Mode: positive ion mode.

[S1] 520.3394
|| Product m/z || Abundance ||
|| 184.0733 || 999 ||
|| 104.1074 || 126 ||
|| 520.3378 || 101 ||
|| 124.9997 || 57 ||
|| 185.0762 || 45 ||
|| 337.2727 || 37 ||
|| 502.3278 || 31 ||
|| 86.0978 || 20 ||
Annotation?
Fragments are those of a lysophosphatidylcholine. Mass fits LPC 18:2, C26H50NO7P, as [M+H]+. Observed at 379 s.

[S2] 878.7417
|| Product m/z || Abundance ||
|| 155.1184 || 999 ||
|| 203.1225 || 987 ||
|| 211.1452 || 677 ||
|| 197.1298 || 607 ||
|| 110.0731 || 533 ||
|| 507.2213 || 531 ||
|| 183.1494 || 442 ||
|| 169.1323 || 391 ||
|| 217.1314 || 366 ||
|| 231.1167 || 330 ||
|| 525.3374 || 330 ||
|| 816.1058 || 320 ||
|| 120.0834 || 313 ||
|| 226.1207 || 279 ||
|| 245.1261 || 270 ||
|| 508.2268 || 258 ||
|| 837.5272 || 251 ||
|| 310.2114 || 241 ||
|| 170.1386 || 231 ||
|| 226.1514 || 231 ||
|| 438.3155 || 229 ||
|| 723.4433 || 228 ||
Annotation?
Unknown. Observed at 288 s.

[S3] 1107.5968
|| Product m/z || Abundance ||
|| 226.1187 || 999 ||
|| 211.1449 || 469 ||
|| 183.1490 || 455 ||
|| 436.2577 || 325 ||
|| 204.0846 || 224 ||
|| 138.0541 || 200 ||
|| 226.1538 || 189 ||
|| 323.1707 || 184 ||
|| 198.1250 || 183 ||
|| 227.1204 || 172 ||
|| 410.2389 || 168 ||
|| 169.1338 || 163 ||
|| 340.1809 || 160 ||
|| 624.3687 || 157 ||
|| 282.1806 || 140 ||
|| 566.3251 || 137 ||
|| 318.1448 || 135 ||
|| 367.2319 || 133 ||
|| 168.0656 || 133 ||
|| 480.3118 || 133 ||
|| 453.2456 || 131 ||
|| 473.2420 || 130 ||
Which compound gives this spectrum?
Unassigned. Observed at 296 s.

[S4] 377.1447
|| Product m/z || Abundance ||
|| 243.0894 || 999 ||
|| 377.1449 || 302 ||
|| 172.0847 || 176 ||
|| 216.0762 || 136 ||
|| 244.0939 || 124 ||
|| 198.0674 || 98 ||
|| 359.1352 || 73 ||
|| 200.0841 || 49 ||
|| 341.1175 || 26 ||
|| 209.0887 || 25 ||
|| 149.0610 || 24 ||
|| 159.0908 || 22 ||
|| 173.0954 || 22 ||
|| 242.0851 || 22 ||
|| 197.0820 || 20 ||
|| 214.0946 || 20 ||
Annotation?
Assigned ions: 216.0762 C11H10N3O2+, 198.0674 C11H8N3O+. Riboflavin, Cc1cc2nc3c(=O)[nH]c(=O)nc-3n(CC(O)C(O)C(O)CO)c2cc1C; C17H20N4O6, [M+H]+. No standard was run. Observed at 165 s.
Chance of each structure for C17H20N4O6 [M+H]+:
Riboflavin, Cc1cc2nc3c(=O)[nH]c(=O)nc-3n(CC(O)C(O)C(O)CO)c2cc1C 93%
none of these 7%

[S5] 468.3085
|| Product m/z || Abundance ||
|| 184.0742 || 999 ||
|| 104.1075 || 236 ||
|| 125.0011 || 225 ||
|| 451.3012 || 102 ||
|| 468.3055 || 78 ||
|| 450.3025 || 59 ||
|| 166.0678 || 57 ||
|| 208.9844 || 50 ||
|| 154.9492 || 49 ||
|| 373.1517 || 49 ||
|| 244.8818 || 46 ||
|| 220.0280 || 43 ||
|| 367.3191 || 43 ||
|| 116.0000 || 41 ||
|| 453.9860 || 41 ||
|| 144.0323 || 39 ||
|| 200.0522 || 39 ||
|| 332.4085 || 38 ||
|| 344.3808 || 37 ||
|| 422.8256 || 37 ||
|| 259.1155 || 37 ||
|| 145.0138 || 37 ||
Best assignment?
lysophosphatidylcholine; LPC 14:0; C22H46NO7P; [M+H]+. Observed at 355 s.

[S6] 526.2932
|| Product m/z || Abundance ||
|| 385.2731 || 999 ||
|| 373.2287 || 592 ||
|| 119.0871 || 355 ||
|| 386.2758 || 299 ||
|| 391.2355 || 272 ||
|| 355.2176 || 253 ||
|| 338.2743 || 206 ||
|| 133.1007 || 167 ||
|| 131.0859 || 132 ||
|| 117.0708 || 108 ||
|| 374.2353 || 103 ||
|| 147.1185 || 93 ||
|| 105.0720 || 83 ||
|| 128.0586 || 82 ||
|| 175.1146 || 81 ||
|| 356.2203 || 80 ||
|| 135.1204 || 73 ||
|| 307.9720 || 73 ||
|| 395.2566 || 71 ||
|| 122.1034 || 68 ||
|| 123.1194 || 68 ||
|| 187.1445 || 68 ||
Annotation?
Peaks explained: 133.1007 C10H13+, 131.0859 C10H11+. LPE 22:6, C27H44NO7P, [M+H]+; lysophosphatidylethanolamine by its class-specific fragments. Observed at 373 s.

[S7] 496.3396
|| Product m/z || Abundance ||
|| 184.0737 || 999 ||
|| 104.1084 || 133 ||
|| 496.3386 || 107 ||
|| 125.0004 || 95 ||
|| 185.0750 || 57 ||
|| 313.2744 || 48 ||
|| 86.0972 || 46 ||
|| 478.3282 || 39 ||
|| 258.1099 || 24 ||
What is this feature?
Peaks explained: 313.2744 C19H37O3+, 184.0737 C5H15NO4P+, 125.0004 C2H6O4P+. Level 3: LPC 16:0 | C24H50NO7P | [M+H]+. The spectrum gives chain length, not branching or attachment site. Observed at 392 s.

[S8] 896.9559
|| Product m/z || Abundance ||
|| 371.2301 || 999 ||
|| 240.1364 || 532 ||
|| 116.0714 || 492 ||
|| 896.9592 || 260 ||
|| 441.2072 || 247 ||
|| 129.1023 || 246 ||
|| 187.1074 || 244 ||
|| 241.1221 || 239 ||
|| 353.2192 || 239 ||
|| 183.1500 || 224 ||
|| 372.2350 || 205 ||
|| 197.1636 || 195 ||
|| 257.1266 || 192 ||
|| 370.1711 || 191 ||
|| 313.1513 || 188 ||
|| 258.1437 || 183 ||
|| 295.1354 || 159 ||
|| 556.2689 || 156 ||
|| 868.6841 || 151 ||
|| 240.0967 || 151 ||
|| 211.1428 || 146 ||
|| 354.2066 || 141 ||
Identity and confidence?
No confident match or formula. Observed at 202 s.

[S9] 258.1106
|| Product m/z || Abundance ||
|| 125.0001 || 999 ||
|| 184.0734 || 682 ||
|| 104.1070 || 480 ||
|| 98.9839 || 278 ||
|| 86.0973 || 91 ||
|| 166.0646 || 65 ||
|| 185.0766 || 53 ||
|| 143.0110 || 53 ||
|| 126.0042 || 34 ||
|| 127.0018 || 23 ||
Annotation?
Formula C8H20NO6P, ion [M+H]+. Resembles Glycero-3-phosphocholine (C[N+](C)(C)CCOP(=O)([O-])OCC(O)CO) but not peak for peak; possibly an isomer. The isomer LPE O-3:0 (CCCOCC(O)COP(=O)(O)OCCN) fits about as well. Observed at 17 s.

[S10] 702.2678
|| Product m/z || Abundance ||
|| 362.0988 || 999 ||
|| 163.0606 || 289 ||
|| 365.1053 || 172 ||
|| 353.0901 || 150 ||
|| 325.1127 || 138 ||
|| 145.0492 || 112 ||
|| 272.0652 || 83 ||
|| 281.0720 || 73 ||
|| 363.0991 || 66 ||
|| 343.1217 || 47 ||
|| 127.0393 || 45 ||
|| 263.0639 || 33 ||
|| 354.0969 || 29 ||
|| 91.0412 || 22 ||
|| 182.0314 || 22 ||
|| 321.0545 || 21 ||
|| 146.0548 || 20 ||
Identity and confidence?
No confident match or formula. Observed at 41 s.

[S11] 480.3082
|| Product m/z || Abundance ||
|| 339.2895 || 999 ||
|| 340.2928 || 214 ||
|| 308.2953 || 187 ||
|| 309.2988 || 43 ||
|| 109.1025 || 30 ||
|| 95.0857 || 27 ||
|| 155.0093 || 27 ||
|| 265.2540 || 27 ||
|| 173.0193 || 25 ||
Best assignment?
Fragments are those of a lysophosphatidylethanolamine. Mass fits LPE 18:1, C23H46NO7P, as [M+H]+. Observed at 399 s.

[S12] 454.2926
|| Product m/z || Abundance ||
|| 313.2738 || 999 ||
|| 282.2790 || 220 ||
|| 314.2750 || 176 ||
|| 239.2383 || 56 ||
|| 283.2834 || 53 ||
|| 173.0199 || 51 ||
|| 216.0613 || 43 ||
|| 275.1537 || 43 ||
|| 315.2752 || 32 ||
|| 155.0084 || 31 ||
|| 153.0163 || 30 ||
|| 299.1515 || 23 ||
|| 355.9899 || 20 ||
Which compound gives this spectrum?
Fragments: 313.2738 C19H37O3+, 282.2790 C18H36NO+, 239.2383 C16H31O+. lysophosphatidylethanolamine; LPE 16:0; C21H44NO7P; [M+H]+. Observed at 389 s.

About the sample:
Source: Homo sapiens
Mass spectrometer: maXis
Material: breast milk
Method: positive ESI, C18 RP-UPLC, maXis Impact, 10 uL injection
Extract: methanol-water (4:1)
Clinical group: healthy
Tags: breast milk, GNPS, SEED CMI
Accession: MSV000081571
